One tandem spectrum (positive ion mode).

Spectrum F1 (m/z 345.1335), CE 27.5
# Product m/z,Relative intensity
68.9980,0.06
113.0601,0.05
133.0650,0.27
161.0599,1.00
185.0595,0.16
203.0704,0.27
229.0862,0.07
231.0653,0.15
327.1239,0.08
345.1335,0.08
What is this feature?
Likely formula C19H20O6 ([M+H]+, ion C19H21O6+).
Peak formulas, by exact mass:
345.1335 = precursor
327.1239 = C19H19O5+ loss of H2O
231.0653 = C13H11O4+
229.0862 = C14H13O3+
203.0704 = C12H11O3+
185.0595 = C12H9O2+
161.0599 = C10H9O2+
133.0650 = C9H9O+
113.0601 = C6H9O2+
68.9980 = C3HO2+

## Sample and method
Source given for the study: Rhynchosia volubilis
MS platform: Q Exactive
Data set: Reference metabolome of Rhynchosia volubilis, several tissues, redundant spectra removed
